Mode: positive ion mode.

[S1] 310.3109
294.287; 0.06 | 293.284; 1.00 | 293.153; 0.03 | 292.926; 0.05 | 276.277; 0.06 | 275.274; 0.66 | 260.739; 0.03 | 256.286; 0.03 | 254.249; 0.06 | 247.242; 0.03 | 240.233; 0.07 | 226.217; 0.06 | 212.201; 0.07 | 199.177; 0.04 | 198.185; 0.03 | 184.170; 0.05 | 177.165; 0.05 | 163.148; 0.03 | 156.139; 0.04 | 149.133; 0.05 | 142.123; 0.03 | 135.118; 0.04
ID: Assigned ions: 293.284 C20H37O+, 275.274 C20H35+, 212.201 C13H26NO+. Composition C20H40NO+; not identified further. Observed at 34.3 min.

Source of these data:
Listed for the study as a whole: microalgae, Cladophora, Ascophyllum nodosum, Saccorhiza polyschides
Mass spectrometer: LTQ Orbitrap
Extract: ethyl acetate
Project: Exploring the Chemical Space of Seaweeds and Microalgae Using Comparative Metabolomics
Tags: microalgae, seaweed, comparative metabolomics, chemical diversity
